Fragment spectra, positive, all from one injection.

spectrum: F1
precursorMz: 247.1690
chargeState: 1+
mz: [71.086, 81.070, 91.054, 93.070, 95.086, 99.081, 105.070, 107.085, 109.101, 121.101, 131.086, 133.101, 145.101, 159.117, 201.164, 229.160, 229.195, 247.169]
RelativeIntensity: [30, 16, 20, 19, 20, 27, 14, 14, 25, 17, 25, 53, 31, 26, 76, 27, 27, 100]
ion: ["C5H11+", "C6H9+", "C7H7+", "C7H9+", "C7H11+", "C6H11O+", "C8H9+", "C8H11+", "C8H13+", "C9H13+", "C10H11+", "C10H13+", "C11H13+", "C12H15+ loss of C4H8O2", "C15H21+ loss of CH2O2", null, null, "C16H23O2+ (precursor)"]
-> Composition C16H23O2+; not identified further. (p = 1.00). Eluted at 4.8 min.

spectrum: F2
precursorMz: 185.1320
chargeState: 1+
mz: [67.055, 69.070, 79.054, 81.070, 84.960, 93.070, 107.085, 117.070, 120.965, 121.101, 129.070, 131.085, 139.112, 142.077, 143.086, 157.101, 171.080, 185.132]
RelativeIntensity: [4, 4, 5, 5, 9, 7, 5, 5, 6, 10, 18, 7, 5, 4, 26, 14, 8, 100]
ion: ["C5H7+", "C5H9+", "C6H7+", "C6H9+", null, "C7H9+ loss of C7H8", "C8H11+ loss of C6H6", "C9H9+ loss of C5H8", null, "C9H13+ loss of C5H4", "C10H9+ loss of C4H8", "C10H11+ loss of C4H6", null, "C11H10+•", "C11H11+ loss of C3H6", "C12H13+ loss of C2H4", null, "C14H17+ (precursor)"]
-> Composition C14H17+; not identified further. (p = 0.99). Eluted at 4.8 min.

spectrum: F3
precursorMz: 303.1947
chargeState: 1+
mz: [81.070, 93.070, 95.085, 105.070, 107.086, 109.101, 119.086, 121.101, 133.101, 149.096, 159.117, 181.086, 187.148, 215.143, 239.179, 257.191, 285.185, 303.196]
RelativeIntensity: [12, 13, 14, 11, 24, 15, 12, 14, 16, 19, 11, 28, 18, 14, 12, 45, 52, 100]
ion: ["C6H9+", "C7H9+", "C7H11+", "C8H9+", "C8H11+", "C8H13+", "C9H11+", "C9H13+", "C10H13+", "C10H13O+", "C12H15+", "C10H13O3+", "C14H19+", "C15H19O+ loss of C4H8O2", "C18H23+ loss of CH2O2 + H2O", "C18H25O+ loss of CH2O2", "C19H25O2+ loss of H2O", "C19H27O3+ (precursor)"]
-> Composition C19H27O3+; not identified further. (p = 1.00). Eluted at 4.9 min.
Ranked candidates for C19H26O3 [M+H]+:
  C=C(C)C1CCC23CCC(CC2=O)CC32OC(=O)CCC12C, p=8%
  CC(C)C1CCC23CC4CC(=O)C5OC45C2(C)C(=O)CC13C, p=8%
  not listed, p=84%

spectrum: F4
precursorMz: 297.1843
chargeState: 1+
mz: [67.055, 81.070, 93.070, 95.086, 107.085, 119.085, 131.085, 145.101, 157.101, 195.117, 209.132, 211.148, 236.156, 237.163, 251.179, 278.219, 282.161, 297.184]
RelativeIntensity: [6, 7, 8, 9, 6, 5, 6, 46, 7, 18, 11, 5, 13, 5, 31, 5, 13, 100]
ion: ["C5H7+", "C6H9+", "C7H9+", "C7H11+", "C8H11+", "C9H11+", "C10H11+", "C11H13+", "C12H13+", "C15H15+", "C16H17+ loss of C4H8O2", "C16H19+ loss of C4H6O2", "C18H20+•", null, "C19H23+ loss of CH2O2", null, "C19H22O2+•", "C20H25O2+ (precursor)"]
-> Composition C20H25O2+; not identified further. Class: Prenol lipids. (p = 1.00). Eluted at 4.9 min.

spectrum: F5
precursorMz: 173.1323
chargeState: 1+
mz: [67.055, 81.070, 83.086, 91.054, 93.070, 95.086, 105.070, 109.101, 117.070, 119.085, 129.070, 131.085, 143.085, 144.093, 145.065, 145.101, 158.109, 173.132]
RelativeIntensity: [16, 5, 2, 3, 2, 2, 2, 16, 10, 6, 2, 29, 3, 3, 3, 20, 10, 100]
ion: ["C5H7+", "C6H9+ loss of C7H8", "C6H11+ loss of C7H6", "C7H7+ loss of C6H10", "C7H9+ loss of C6H8", "C7H11+ loss of C6H6", "C8H9+ loss of C5H8", "C8H13+ loss of C5H4", "C9H9+ loss of C4H8", "C9H11+ loss of C4H6", "C10H9+ loss of C3H8", "C10H11+ loss of C3H6", "C11H11+ loss of C2H6", null, null, "C11H13+ loss of C2H4", "C12H14+•", "C13H17+ (precursor)"]
-> Composition C13H17+; not identified further. (p = 1.00). Eluted at 4.9 min.

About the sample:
Acquired on: Q Exactive
Preparation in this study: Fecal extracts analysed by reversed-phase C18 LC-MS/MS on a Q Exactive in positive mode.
Run type: medium control
Study: ONR Primary - Rat - fecal
Tags: ONR, Stool, metabolomics, sleep, GNPS
